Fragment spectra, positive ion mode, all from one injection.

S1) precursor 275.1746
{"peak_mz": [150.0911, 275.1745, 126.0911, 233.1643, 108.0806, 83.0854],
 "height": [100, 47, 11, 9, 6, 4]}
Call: Ion formula probably C16H23N2O2+. Confidence 0.73. Retention time: 11.6 min.

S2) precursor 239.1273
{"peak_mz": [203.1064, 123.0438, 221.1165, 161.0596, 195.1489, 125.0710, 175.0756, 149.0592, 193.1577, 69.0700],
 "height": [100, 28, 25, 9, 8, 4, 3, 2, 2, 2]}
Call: C13H19O4+; most likely C13H18O4 as [M+H]+. No structure assigned. Confidence 0.92. Retention time: 11.8 min.
Candidates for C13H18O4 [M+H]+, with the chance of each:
7-(3,5-dihydroxyphenyl)heptanoic acid, O=C(O)CCCCCCc1cc(O)cc(O)c1 (in silico): 19%
something else: 81%

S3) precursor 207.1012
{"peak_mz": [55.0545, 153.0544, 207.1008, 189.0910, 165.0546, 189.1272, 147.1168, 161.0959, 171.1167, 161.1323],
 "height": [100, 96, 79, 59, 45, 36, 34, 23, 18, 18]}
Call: Ion formula C12H15O3+; adduct and structure open. Confidence 0.99. Retention time: 11.5 min.

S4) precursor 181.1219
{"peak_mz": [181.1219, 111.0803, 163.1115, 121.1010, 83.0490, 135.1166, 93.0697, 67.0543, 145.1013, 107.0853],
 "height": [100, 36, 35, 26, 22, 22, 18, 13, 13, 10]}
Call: Ion formula C11H17O2+; adduct and structure open. Confidence 1.00. Retention time: 11.6 min.

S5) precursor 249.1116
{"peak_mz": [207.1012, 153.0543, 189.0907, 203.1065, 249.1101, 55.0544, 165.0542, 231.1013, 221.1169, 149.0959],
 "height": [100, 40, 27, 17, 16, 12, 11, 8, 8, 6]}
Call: Ion formula C14H17O4+; adduct and structure open. Confidence 1.00. Retention time: 11.5 min.

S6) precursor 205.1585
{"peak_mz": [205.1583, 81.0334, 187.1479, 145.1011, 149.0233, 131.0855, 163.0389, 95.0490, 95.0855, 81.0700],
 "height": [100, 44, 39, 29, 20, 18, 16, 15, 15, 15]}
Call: Ion formula C14H21O+; adduct and structure open. Confidence 1.00. Retention time: 11.7 min.

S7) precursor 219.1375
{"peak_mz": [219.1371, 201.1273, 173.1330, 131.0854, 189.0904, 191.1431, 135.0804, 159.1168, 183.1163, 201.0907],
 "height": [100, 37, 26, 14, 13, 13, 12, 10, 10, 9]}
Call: Ion formula C14H19O2+; adduct and structure open. Confidence 1.00. Retention time: 11.6 min.

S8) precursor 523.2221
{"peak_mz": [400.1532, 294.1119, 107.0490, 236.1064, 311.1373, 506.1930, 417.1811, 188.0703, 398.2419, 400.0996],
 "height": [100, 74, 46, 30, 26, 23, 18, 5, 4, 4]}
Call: C32H31N2O5+; most likely C32H30N2O5 as [M+H]+. No structure assigned. Confidence 0.92. Retention time: 11.7 min.

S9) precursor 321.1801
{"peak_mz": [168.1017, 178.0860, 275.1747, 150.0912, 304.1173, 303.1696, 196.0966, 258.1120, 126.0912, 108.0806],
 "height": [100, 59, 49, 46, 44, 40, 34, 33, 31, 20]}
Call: Ion formula C17H25N2O4+; adduct and structure open. Confidence 0.97. Retention time: 11.7 min.

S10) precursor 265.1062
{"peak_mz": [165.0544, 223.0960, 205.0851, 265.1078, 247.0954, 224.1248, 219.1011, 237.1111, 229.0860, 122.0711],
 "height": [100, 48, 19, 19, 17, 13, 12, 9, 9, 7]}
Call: Ion formula C14H17O5+; adduct and structure open. Confidence 0.98. Retention time: 11.8 min.

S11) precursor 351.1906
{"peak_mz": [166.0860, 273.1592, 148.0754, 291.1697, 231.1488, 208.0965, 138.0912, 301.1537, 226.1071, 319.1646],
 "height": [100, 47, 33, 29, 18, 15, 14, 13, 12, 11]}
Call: Ion formula probably C18H27N2O5+. Confidence 0.64. Retention time: 11.8 min.

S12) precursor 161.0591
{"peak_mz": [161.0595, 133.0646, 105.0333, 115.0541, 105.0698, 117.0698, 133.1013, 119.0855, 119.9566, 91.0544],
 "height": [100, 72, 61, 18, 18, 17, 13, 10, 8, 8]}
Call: Ion formula C10H9O2+; adduct and structure open. Confidence 1.00. Retention time: 11.7 min.

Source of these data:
Species: Homo sapiens
Sample: extract: wet; treatment: omnivore diet; method: LC-MS/MS positive, data-dependent MS2 setting IE2; material: stool
Project: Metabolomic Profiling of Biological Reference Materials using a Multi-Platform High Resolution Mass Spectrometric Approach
